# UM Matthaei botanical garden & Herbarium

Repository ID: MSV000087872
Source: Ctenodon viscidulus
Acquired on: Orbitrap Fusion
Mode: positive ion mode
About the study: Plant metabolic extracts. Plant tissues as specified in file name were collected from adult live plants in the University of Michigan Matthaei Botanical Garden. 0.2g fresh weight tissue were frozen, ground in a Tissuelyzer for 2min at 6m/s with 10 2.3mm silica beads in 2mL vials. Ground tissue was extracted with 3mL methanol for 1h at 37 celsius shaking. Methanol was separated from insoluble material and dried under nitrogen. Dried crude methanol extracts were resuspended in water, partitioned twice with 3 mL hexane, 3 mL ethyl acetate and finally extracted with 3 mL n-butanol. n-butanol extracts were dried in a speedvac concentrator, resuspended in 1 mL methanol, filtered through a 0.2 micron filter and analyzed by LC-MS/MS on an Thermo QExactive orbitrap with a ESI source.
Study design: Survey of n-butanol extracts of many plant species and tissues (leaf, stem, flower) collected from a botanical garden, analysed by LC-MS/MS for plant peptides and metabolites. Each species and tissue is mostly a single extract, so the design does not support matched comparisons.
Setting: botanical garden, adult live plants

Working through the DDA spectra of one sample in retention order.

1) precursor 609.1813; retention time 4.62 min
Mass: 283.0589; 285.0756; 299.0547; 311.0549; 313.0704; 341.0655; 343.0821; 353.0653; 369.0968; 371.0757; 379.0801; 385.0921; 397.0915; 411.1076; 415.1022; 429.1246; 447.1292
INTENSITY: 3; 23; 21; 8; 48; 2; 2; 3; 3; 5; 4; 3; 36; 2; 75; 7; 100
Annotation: Peaks explained: 447.1292 C22H23O10+, 415.1022 C21H19O9+. Likely formula C28H32O15 ([M+H]+, ion C28H33O15+).

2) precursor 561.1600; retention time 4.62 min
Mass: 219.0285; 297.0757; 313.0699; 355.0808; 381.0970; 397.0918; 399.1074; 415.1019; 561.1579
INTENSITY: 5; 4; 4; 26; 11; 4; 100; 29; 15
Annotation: Main product ions: 415.1019 C21H19O9+, 399.1074 C21H19O8+, 381.0970 C21H17O7+, 355.0808 C19H15O7+, 297.0757 C17H13O5+, 219.0285 C11H7O5+. The ion is C27H29O13+. Likely class: Flavonoids.

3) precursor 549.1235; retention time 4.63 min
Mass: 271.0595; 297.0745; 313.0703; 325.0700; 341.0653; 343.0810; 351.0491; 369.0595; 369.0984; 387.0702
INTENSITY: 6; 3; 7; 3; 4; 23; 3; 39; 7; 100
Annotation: Fragments: 387.0702 C19H15O9+, 369.0984 C20H17O7+, 369.0595 C19H13O8+, 343.0810 C18H15O7+, 313.0703 C17H13O6+, 271.0595 C15H11O5+. The ion is C25H25O14+.

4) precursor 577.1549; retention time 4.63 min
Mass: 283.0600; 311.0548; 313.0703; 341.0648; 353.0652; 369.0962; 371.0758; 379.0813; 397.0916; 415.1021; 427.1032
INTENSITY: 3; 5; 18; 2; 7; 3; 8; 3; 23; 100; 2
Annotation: Assigned ions: 415.1021 C21H19O9+, 397.0916 C21H17O8+, 313.0703 C17H13O6+. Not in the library, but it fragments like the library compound (CC1OC(c2c(O)cc3oc(-c4ccc(O)cc4)cc(=O)c3c2O)C(OC2OC(C)C(O)C(O)C2O)C(O)C1=O) offset by +15.9949 = +O. (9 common, 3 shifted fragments) That gives C27H28O14 ([M+H]+). The link is tentative.

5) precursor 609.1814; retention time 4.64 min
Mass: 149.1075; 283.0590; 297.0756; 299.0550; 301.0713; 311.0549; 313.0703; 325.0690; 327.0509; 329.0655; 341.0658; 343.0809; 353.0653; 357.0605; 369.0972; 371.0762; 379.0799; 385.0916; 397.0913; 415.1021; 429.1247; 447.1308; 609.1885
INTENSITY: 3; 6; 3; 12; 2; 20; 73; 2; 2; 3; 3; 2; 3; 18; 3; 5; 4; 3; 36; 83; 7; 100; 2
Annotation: Peaks explained: 447.1308 C22H23O10+, 415.1021 C21H19O9+. Likely formula C28H32O15 ([M+H]+, ion C28H33O15+).

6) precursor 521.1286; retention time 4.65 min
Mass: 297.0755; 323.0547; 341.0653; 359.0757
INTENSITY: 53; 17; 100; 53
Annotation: Main product ions: 359.0757 C18H15O8+, 341.0653 C18H13O7+, 297.0755 C17H13O5+. Likely formula C24H24O13 ([M+H]+, ion C24H25O13+).

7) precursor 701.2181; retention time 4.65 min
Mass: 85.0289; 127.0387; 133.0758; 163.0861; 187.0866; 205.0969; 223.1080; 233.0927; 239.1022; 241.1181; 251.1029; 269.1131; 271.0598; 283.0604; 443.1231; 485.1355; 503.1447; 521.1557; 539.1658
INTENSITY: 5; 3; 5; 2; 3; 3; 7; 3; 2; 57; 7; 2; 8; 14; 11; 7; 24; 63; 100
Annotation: Fragments: 485.1355 C15H25N4O14+, 251.1029 C12H15N2O4+, 241.1181 C11H17N2O4+, 223.1080 C11H15N2O3+. Ion C25H41N4O17S+; neutral C25H40N4O17S, RDBE 8; structure open.

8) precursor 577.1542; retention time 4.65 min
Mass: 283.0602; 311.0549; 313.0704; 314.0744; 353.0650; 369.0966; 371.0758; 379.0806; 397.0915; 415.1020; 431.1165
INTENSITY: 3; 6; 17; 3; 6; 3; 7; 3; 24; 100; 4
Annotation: Peaks explained: 415.1020 C21H19O9+, 397.0915 C21H17O8+, 371.0758 C19H15O8+, 353.0650 C19H13O7+, 313.0704 C17H13O6+, 311.0549 C17H11O6+. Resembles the [M+H]+ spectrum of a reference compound (CC1OC(c2c(O)cc3oc(-c4ccc(O)cc4)cc(=O)c3c2O)C(OC2OC(C)C(O)C(O)C2O)C(O)C1=O, m/z 561.1603); the precursor differs by +O. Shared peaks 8, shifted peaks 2. Likely C27H28O14, observed as [M+H]+. The scaffold is a hypothesis.

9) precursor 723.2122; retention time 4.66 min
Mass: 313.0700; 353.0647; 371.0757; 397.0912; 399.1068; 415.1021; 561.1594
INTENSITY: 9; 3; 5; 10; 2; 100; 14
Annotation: Main product ions: 561.1594 C27H29O13+, 415.1021 C21H19O9+, 397.0912 C21H17O8+. Likely formula C33H38O18 ([M+H]+, ion C33H39O18+). Likely class: Flavonoids.

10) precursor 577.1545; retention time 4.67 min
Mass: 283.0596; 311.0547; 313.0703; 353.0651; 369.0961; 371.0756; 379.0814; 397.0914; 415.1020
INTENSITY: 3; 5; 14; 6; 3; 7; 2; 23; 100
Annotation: Fragment formulas: 415.1020 C21H19O9+, 397.0914 C21H17O8+. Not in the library, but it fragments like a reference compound (CC1OC(c2c(O)cc3oc(-c4ccc(O)cc4)cc(=O)c3c2O)C(OC2OC(C)C(O)C(O)C2O)C(O)C1=O) offset by +15.9949 = +O. (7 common, 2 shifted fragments) Likely C27H28O14, observed as [M+H]+. The formula is firmer than the structure.

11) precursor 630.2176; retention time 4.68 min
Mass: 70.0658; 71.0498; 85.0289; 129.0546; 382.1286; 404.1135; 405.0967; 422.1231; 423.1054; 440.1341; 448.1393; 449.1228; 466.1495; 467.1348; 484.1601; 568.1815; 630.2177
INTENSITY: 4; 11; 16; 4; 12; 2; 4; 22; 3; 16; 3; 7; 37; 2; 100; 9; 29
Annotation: Main product ions: 484.1601 C25H26NO9+, 466.1495 C25H24NO8+. The ion is C31H36NO13+.

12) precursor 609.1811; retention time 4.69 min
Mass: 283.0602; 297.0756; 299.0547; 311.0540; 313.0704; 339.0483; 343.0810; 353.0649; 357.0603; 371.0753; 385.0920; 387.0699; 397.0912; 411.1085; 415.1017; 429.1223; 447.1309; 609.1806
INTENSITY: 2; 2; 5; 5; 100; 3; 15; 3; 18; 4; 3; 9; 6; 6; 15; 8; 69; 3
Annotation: Assigned ions: 447.1309 C22H23O10+, 415.1017 C21H19O9+, 387.0699 C19H15O9+, 357.0603 C18H13O8+, 343.0810 C18H15O7+, 313.0704 C17H13O6+. Likely formula C28H32O15 ([M+H]+, ion C28H33O15+).

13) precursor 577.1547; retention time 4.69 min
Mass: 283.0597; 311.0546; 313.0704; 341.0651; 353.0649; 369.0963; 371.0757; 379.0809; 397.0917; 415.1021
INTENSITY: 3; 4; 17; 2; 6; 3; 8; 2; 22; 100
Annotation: Fragment formulas: 415.1021 C21H19O9+, 397.0917 C21H17O8+, 313.0704 C17H13O6+. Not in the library, but it fragments like a known compound (CC1OC(c2c(O)cc3oc(-c4ccc(O)cc4)cc(=O)c3c2O)C(OC2OC(C)C(O)C(O)C2O)C(O)C1=O) offset by +15.9949 = +O. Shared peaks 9, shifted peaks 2. Formula C27H28O14, [M+H]+. Likely change: an extra oxygen (hydroxylated or oxidized form). Treat the relationship as a lead only.

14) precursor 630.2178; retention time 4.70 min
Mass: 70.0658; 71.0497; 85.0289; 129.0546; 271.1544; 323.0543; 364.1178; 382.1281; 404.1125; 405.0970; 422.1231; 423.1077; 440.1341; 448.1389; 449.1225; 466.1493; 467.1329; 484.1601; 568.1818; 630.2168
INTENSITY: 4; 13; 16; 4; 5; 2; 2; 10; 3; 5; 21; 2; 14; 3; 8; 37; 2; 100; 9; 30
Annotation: Fragments: 484.1601 C25H26NO9+, 466.1493 C25H24NO8+, 440.1341 C23H22NO8+, 422.1231 C23H20NO7+, 85.0289 C4H5O2+, 71.0497 C4H7O+. The ion is C31H36NO13+.

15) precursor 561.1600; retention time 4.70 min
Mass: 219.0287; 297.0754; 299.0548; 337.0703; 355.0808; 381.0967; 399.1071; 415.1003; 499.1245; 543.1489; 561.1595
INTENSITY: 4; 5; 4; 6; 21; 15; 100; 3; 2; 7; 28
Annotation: Fragment formulas: 399.1071 C21H19O8+, 355.0808 C19H15O7+. The ion is C27H29O13+. Likely class: Flavonoids.

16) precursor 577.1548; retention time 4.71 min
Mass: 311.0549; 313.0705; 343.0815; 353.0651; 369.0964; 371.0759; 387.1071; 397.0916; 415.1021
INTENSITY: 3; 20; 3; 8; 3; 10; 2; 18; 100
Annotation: Peaks explained: 415.1021 C21H19O9+, 397.0916 C21H17O8+, 371.0759 C19H15O8+, 353.0651 C19H13O7+, 313.0705 C17H13O6+, 311.0549 C17H11O6+. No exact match. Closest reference: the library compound, CC1OC(c2c(O)cc3oc(-c4ccc(O)cc4)cc(=O)c3c2O)C(OC2OC(C)C(O)C(O)C2O)C(O)C1=O ([M+H]+ 561.1603), shifted by +15.9949 (+O). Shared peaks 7, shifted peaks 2. Likely C27H28O14, observed as [M+H]+. The scaffold is a hypothesis.

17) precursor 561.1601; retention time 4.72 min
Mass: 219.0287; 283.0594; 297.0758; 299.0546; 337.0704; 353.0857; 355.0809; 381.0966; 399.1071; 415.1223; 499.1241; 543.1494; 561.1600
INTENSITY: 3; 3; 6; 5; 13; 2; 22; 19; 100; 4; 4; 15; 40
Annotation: Assigned ions: 543.1494 C27H27O12+, 399.1071 C21H19O8+, 381.0966 C21H17O7+, 355.0809 C19H15O7+. The ion is C27H29O13+. Likely class: Flavonoids.

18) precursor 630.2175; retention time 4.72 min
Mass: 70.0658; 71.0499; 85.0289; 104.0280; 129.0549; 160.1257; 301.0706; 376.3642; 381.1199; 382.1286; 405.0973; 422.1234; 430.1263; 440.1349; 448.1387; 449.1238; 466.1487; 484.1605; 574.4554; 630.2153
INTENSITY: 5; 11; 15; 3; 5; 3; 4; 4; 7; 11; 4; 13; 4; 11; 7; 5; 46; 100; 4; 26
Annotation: Fragment formulas: 484.1605 C25H26NO9+, 466.1487 C25H24NO8+, 85.0289 C4H5O2+. The ion is C31H36NO13+.
